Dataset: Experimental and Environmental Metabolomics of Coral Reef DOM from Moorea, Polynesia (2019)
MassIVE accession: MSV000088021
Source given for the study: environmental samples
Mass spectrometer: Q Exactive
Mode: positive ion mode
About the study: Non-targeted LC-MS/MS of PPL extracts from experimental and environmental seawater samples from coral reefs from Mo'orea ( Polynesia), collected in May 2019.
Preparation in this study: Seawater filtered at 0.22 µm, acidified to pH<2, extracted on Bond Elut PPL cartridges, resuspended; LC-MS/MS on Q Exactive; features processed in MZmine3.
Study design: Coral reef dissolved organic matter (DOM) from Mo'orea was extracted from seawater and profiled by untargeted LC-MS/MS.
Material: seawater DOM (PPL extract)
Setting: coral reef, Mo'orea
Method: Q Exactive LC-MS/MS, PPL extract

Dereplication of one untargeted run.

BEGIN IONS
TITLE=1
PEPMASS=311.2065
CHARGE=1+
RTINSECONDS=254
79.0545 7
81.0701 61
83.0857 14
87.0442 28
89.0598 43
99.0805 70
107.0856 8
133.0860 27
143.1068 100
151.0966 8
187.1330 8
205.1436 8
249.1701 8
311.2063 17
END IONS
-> Ion C14H31O7+, likely [M+H]+ of C14H30O7; structure open. Confidence 0.96.
Assigned peaks: m/z 311.2063 C14H31O7+ (precursor); m/z 249.1701 C12H25O5+ (loss of C2H6O2); m/z 205.1436 C10H21O4+; m/z 151.0966 C6H15O4+; m/z 143.1068 C8H15O2+; m/z 133.0860 C6H13O3+; m/z 107.0856 C8H11+; m/z 99.0805 C6H11O+; m/z 89.0598 C4H9O2+; m/z 87.0442 C4H7O2+; m/z 83.0857 C6H11+; m/z 81.0701 C6H9+; m/z 79.0545 C6H7+

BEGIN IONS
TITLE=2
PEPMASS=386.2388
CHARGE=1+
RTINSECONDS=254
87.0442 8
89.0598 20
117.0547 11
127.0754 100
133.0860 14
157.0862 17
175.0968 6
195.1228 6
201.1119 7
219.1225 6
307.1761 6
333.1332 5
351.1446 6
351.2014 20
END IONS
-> Ion C16H36NO9+, likely [M+NH4]+ of C16H32O9; structure open. Class: Organooxygen compounds. Confidence 0.97.
Assigned peaks: m/z 351.2014 C16H31O8+ (loss of H2O + NH3); m/z 307.1761 C14H27O7+ (loss of C2H9NO2); m/z 201.1119 C10H17O4+; m/z 195.1228 C8H19O5+; m/z 175.0968 C8H15O4+; m/z 157.0862 C8H13O3+; m/z 133.0860 C6H13O3+; m/z 127.0754 C7H11O2+; m/z 117.0547 C5H9O3+; m/z 89.0598 C4H9O2+; m/z 87.0442 C4H7O2+

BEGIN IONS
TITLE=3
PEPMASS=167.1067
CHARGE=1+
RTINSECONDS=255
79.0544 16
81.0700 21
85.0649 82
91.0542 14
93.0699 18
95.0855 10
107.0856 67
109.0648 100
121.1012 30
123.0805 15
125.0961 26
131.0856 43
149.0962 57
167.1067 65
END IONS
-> Ion formula C10H15O2+; adduct and structure open. Confidence 1.00.
Assigned peaks: m/z 167.1067 C10H15O2+ (precursor); m/z 149.0962 C10H13O+ (loss of H2O); m/z 131.0856 C10H11+ (loss of 2 H2O); m/z 125.0961 C8H13O+ (loss of C2H2O); m/z 123.0805 C8H11O+ (loss of C2H4O); m/z 121.1012 C9H13+ (loss of CH2O2); m/z 109.0648 C7H9O+ (loss of C3H6O); m/z 107.0856 C8H11+ (loss of C2H4O2); m/z 95.0855 C7H11+ (loss of C3H4O2); m/z 93.0699 C7H9+ (loss of C3H6O2); m/z 91.0542 C7H7+ (loss of C3H8O2); m/z 85.0649 C5H9O+ (loss of C5H6O); m/z 81.0700 C6H9+ (loss of C4H6O2); m/z 79.0544 C6H7+ (loss of C4H8O2)

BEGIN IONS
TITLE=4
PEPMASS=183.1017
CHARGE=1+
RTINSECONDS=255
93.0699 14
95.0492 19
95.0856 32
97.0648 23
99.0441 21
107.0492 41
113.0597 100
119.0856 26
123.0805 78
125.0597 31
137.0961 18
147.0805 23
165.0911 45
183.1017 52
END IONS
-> Ion formula C10H15O3+; adduct and structure open. Confidence 1.00.
Assigned peaks: m/z 183.1017 C10H15O3+ (precursor); m/z 165.0911 C10H13O2+ (loss of H2O); m/z 147.0805 C10H11O+ (loss of 2 H2O); m/z 137.0961 C9H13O+ (loss of CH2O2); m/z 125.0597 C7H9O2+ (loss of C3H6O); m/z 123.0805 C8H11O+ (loss of C2H4O2); m/z 119.0856 C9H11+ (loss of CH2O2 + H2O); m/z 113.0597 C6H9O2+ (loss of C4H6O); m/z 107.0492 C7H7O+ (loss of C3H8O2); m/z 99.0441 C5H7O2+ (loss of C5H8O); m/z 97.0648 C6H9O+ (loss of C4H6O2); m/z 95.0856 C7H11+ (loss of C3H4O3); m/z 95.0492 C6H7O+ (loss of C4H8O2); m/z 93.0699 C7H9+ (loss of C3H6O3)

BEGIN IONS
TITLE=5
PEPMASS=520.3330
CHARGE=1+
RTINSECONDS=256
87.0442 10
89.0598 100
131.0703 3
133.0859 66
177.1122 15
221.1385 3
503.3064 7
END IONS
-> undecaethylene glycol, C22H46O12, [M+NH4]+, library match (level 2). SMILES OCCOCCOCCOCCOCCOCCOCCOCCOCCOCCOCCO.
Assigned peaks: m/z 503.3064 C22H47O12+ (loss of NH3); m/z 221.1385 C10H21O5+; m/z 177.1122 C8H17O4+; m/z 133.0859 C6H13O3+; m/z 131.0703 C6H11O3+; m/z 89.0598 C4H9O2+; m/z 87.0442 C4H7O2+

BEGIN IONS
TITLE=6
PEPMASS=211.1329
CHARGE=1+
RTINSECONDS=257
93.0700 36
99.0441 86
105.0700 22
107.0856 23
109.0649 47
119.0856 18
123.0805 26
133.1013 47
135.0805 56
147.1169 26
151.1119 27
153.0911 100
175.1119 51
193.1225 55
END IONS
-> Ion C12H19O3+, likely [M+H]+ of C12H18O3; structure open. Confidence 0.91.
Assigned peaks: m/z 193.1225 C12H17O2+ (loss of H2O); m/z 175.1119 C12H15O+ (loss of 2 H2O); m/z 153.0911 C9H13O2+ (loss of C3H6O); m/z 151.1119 C10H15O+ (loss of C2H4O2); m/z 147.1169 C11H15+ (loss of CH2O2 + H2O); m/z 135.0805 C9H11O+ (loss of C3H8O2); m/z 133.1013 C10H13+ (loss of C2H6O3); m/z 123.0805 C8H11O+ (loss of C4H8O2); m/z 119.0856 C9H11+ (loss of C3H8O3); m/z 109.0649 C7H9O+; m/z 107.0856 C8H11+; m/z 105.0700 C8H9+; m/z 99.0441 C5H7O2+; m/z 93.0700 C7H9+

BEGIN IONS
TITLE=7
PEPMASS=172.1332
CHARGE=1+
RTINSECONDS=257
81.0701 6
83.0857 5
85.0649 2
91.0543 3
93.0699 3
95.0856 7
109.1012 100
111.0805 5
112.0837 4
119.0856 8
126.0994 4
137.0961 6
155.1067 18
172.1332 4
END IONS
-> Ion C9H18NO2+, likely [M+NH4]+ of C9H14O2; structure open. Confidence 0.83.
Assigned peaks: m/z 172.1332 C9H18NO2+ (precursor); m/z 155.1067 C9H15O2+ (loss of NH3); m/z 137.0961 C9H13O+ (loss of H2O + NH3); m/z 119.0856 C9H11+ (loss of 2 H2O + NH3); m/z 111.0805 C7H11O+ (loss of C2H7NO); m/z 109.1012 C8H13+ (loss of CH5NO2); m/z 95.0856 C7H11+ (loss of C2H7NO2); m/z 83.0857 C6H11+ (loss of C3H7NO2); m/z 81.0701 C6H9+ (loss of C3H9NO2)

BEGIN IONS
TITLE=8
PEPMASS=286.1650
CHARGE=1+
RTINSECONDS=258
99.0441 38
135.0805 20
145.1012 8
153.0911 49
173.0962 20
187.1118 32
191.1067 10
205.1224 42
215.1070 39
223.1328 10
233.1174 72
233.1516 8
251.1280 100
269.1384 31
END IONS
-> Ion C14H24NO5+, likely [M+NH4]+ of C14H20O5; structure open. Confidence 0.99.
Assigned peaks: m/z 269.1384 C14H21O5+ (loss of NH3); m/z 251.1280 C14H19O4+ (loss of H2O + NH3); m/z 233.1174 C14H17O3+ (loss of 2 H2O + NH3); m/z 223.1328 C13H19O3+ (loss of CH5NO2); m/z 215.1070 C14H15O2+ (loss of H9NO3); m/z 205.1224 C13H17O2+ (loss of CH7NO3); m/z 191.1067 C12H15O2+ (loss of C2H9NO3); m/z 187.1118 C13H15O+ (loss of CH9NO4); m/z 173.0962 C12H13O+; m/z 153.0911 C9H13O2+; m/z 145.1012 C11H13+; m/z 135.0805 C9H11O+; m/z 99.0441 C5H7O2+

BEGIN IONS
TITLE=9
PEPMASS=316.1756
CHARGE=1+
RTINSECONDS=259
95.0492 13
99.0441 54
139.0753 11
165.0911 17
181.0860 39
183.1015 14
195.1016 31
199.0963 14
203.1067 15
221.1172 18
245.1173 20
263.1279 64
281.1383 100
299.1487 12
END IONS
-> Ion C15H26NO6+, likely [M+NH4]+ of C15H22O6; structure open. Confidence 0.98.
Assigned peaks: m/z 299.1487 C15H23O6+ (loss of NH3); m/z 281.1383 C15H21O5+ (loss of H2O + NH3); m/z 263.1279 C15H19O4+ (loss of 2 H2O + NH3); m/z 245.1173 C15H17O3+ (loss of H9NO3); m/z 221.1172 C13H17O3+ (loss of C2H9NO3); m/z 203.1067 C13H15O2+; m/z 199.0963 C10H15O4+; m/z 195.1016 C11H15O3+; m/z 183.1015 C10H15O3+; m/z 181.0860 C10H13O3+; m/z 165.0911 C10H13O2+; m/z 139.0753 C8H11O2+; m/z 99.0441 C5H7O2+; m/z 95.0492 C6H7O+

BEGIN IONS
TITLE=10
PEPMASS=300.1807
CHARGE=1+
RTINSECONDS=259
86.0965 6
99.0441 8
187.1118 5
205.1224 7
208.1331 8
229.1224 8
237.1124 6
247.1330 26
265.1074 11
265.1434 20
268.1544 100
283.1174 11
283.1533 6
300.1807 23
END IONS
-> Ion formula C15H26NO5+; adduct and structure open. Confidence 1.00.
Assigned peaks: m/z 300.1807 C15H26NO5+ (precursor); m/z 283.1533 C15H23O5+ (loss of NH3); m/z 268.1544 C14H22NO4+ (loss of CH4O); m/z 265.1434 C15H21O4+ (loss of H2O + NH3); m/z 247.1330 C15H19O3+ (loss of 2 H2O + NH3); m/z 237.1124 C13H17O4+ (loss of C2H9NO); m/z 229.1224 C15H17O2+ (loss of H9NO3); m/z 208.1331 C12H18NO2+ (loss of C3H8O3); m/z 205.1224 C13H17O2+ (loss of C2H9NO3); m/z 187.1118 C13H15O+; m/z 99.0441 C5H7O2+; m/z 86.0965 C5H12N+

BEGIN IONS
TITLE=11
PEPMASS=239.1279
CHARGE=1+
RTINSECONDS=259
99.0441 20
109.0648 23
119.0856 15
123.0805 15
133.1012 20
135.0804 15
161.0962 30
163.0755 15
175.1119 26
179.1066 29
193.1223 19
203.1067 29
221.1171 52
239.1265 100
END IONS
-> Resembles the [M+H-H2O]+ spectrum of artemisinin (CC1CCC2C(C)C(=O)OC3OC4(C)CCC1C32OO4, m/z 265.1434); the precursor differs by -C2H2. Ion formula C13H19O4+. The link is tentative.
Assigned peaks: m/z 239.1265 C13H19O4+ (precursor); m/z 221.1171 C13H17O3+ (loss of H2O); m/z 203.1067 C13H15O2+ (loss of 2 H2O); m/z 193.1223 C12H17O2+ (loss of CH2O2); m/z 179.1066 C11H15O2+ (loss of C2H4O2); m/z 175.1119 C12H15O+ (loss of CH2O2 + H2O); m/z 163.0755 C10H11O2+ (loss of C3H8O2); m/z 161.0962 C11H13O+ (loss of C2H6O3); m/z 135.0804 C9H11O+; m/z 133.1012 C10H13+; m/z 123.0805 C8H11O+; m/z 119.0856 C9H11+; m/z 109.0648 C7H9O+; m/z 99.0441 C5H7O2+

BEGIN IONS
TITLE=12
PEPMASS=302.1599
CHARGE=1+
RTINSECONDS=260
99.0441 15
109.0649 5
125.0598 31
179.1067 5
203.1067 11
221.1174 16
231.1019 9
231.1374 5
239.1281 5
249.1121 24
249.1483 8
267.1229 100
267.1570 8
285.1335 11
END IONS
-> Ion C14H24NO6+, likely [M+NH4]+ of C14H20O6; structure open. Confidence 0.97.
Assigned peaks: m/z 285.1335 C14H21O6+ (loss of NH3); m/z 267.1229 C14H19O5+ (loss of H2O + NH3); m/z 249.1121 C14H17O4+ (loss of 2 H2O + NH3); m/z 239.1281 C13H19O4+ (loss of CH5NO2); m/z 231.1019 C14H15O3+ (loss of H9NO3); m/z 221.1174 C13H17O3+ (loss of CH7NO3); m/z 203.1067 C13H15O2+ (loss of CH9NO4); m/z 179.1067 C11H15O2+; m/z 125.0598 C7H9O2+; m/z 109.0649 C7H9O+; m/z 99.0441 C5H7O2+

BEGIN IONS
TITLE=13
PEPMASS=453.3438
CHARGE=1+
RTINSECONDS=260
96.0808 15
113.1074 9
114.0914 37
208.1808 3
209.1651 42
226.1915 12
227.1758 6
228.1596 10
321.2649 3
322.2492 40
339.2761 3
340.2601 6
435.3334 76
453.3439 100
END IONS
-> Ion formula C24H45N4O4+; adduct and structure open. Class: Lactams. Confidence 0.99.
Assigned peaks: m/z 453.3439 C24H45N4O4+ (precursor); m/z 435.3334 C24H43N4O3+ (loss of H2O); m/z 340.2601 C18H34N3O3+; m/z 339.2761 C18H35N4O2+; m/z 322.2492 C18H32N3O2+; m/z 228.1596 C12H22NO3+; m/z 227.1758 C12H23N2O2+; m/z 226.1915 C12H24N3O+; m/z 209.1651 C12H21N2O+; m/z 208.1808 C12H22N3+; m/z 114.0914 C6H12NO+; m/z 113.1074 C6H13N2+; m/z 96.0808 C6H10N+

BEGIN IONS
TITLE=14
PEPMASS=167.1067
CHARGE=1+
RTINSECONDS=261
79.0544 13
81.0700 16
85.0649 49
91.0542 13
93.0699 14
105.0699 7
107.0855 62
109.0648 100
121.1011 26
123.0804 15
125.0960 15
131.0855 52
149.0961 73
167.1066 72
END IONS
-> Ion formula C10H15O2+; adduct and structure open. Confidence 1.00.
Assigned peaks: m/z 167.1066 C10H15O2+ (precursor); m/z 149.0961 C10H13O+ (loss of H2O); m/z 131.0855 C10H11+ (loss of 2 H2O); m/z 125.0960 C8H13O+ (loss of C2H2O); m/z 123.0804 C8H11O+ (loss of C2H4O); m/z 121.1011 C9H13+ (loss of CH2O2); m/z 109.0648 C7H9O+ (loss of C3H6O); m/z 107.0855 C8H11+ (loss of C2H4O2); m/z 105.0699 C8H9+ (loss of C2H6O2); m/z 93.0699 C7H9+ (loss of C3H6O2); m/z 91.0542 C7H7+ (loss of C3H8O2); m/z 85.0649 C5H9O+ (loss of C5H6O); m/z 81.0700 C6H9+ (loss of C4H6O2); m/z 79.0544 C6H7+ (loss of C4H8O2)

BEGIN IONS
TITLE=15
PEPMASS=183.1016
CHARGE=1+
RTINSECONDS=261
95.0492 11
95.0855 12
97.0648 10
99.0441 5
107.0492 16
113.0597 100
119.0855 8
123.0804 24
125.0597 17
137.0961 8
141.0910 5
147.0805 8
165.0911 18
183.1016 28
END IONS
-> Ion formula C10H15O3+; adduct and structure open. Confidence 1.00.
Assigned peaks: m/z 183.1016 C10H15O3+ (precursor); m/z 165.0911 C10H13O2+ (loss of H2O); m/z 147.0805 C10H11O+ (loss of 2 H2O); m/z 141.0910 C8H13O2+ (loss of C2H2O); m/z 137.0961 C9H13O+ (loss of CH2O2); m/z 125.0597 C7H9O2+ (loss of C3H6O); m/z 123.0804 C8H11O+ (loss of C2H4O2); m/z 119.0855 C9H11+ (loss of CH2O2 + H2O); m/z 113.0597 C6H9O2+ (loss of C4H6O); m/z 107.0492 C7H7O+ (loss of C3H8O2); m/z 99.0441 C5H7O2+ (loss of C5H8O); m/z 97.0648 C6H9O+ (loss of C4H6O2); m/z 95.0855 C7H11+ (loss of C3H4O3); m/z 95.0492 C6H7O+ (loss of C4H8O2)

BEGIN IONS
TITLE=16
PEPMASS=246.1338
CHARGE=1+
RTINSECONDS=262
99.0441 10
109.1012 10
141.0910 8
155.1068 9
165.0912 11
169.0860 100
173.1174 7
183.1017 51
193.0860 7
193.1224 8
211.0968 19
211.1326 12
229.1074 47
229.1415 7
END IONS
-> Ion formula C11H20NO5+; adduct and structure open. Confidence 1.00.
Assigned peaks: m/z 229.1074 C11H17O5+ (loss of NH3); m/z 211.0968 C11H15O4+ (loss of H2O + NH3); m/z 193.0860 C11H13O3+ (loss of 2 H2O + NH3); m/z 183.1017 C10H15O3+ (loss of CH5NO2); m/z 173.1174 C9H17O3+ (loss of C2H3NO2); m/z 169.0860 C9H13O3+ (loss of C2H7NO2); m/z 165.0912 C10H13O2+ (loss of CH7NO3); m/z 155.1068 C9H15O2+ (loss of C2H5NO3); m/z 141.0910 C8H13O2+; m/z 109.1012 C8H13+; m/z 99.0441 C5H7O2+

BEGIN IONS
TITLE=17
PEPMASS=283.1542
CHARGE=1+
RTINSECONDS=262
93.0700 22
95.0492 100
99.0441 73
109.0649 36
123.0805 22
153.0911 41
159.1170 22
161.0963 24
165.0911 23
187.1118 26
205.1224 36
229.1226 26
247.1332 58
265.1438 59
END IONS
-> Ion formula C15H23O5+; adduct and structure open. Confidence 1.00.
Assigned peaks: m/z 265.1438 C15H21O4+ (loss of H2O); m/z 247.1332 C15H19O3+ (loss of 2 H2O); m/z 229.1226 C15H17O2+ (loss of 3 H2O); m/z 205.1224 C13H17O2+ (loss of C2H6O3); m/z 187.1118 C13H15O+ (loss of C2H8O4); m/z 165.0911 C10H13O2+; m/z 161.0963 C11H13O+; m/z 159.1170 C12H15+; m/z 153.0911 C9H13O2+; m/z 123.0805 C8H11O+; m/z 109.0649 C7H9O+; m/z 99.0441 C5H7O2+; m/z 95.0492 C6H7O+; m/z 93.0700 C7H9+

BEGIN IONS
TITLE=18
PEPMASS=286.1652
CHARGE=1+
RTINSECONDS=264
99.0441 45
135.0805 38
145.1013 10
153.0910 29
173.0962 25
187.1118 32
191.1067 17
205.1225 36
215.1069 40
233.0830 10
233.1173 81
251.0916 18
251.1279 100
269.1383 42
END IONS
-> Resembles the [M+NH4]+ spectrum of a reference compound (C=C1C(=O)OC2C1CCC(C)C1(CCC(=O)O1)C2(C)O, m/z 298.1649); the precursor differs by -C. Ion C14H24NO5+, neutral C14H20O5. The link is tentative.
Assigned peaks: m/z 269.1383 C14H21O5+ (loss of NH3); m/z 251.1279 C14H19O4+ (loss of H2O + NH3); m/z 233.1173 C14H17O3+ (loss of 2 H2O + NH3); m/z 215.1069 C14H15O2+ (loss of H9NO3); m/z 205.1225 C13H17O2+ (loss of CH7NO3); m/z 191.1067 C12H15O2+ (loss of C2H9NO3); m/z 187.1118 C13H15O+ (loss of CH9NO4); m/z 173.0962 C12H13O+; m/z 153.0910 C9H13O2+; m/z 145.1013 C11H13+; m/z 135.0805 C9H11O+; m/z 99.0441 C5H7O2+

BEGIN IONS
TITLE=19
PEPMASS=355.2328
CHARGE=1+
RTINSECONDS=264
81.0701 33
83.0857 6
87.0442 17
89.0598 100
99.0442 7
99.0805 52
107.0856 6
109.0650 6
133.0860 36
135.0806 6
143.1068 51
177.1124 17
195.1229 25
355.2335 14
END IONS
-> Ion C16H35O8+, likely [M+H]+ of C16H34O8; structure open. Confidence 0.95.
Assigned peaks: m/z 355.2335 C16H35O8+ (precursor); m/z 195.1229 C8H19O5+; m/z 177.1124 C8H17O4+; m/z 143.1068 C8H15O2+; m/z 135.0806 C9H11O+; m/z 133.0860 C6H13O3+; m/z 109.0650 C7H9O+; m/z 107.0856 C8H11+; m/z 99.0805 C6H11O+; m/z 99.0442 C5H7O2+; m/z 89.0598 C4H9O2+; m/z 87.0442 C4H7O2+; m/z 83.0857 C6H11+; m/z 81.0701 C6H9+

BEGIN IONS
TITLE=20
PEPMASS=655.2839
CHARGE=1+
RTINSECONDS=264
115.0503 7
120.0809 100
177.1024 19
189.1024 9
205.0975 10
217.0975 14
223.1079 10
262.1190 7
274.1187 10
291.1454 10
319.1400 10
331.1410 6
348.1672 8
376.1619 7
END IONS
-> Ion C30H39N8O9+, likely [M+H]+ of C30H38N8O9; structure open. Class: Polypeptides. Confidence 0.98.
Assigned peaks: m/z 376.1619 C17H22N5O5+; m/z 348.1672 C16H22N5O4+; m/z 291.1454 C14H19N4O3+; m/z 274.1187 C14H16N3O3+; m/z 262.1190 C13H16N3O3+; m/z 223.1079 C11H15N2O3+; m/z 217.0975 C12H13N2O2+; m/z 205.0975 C11H13N2O2+; m/z 189.1024 C11H13N2O+; m/z 177.1024 C10H13N2O+; m/z 120.0809 C8H10N+; m/z 115.0503 C4H7N2O2+
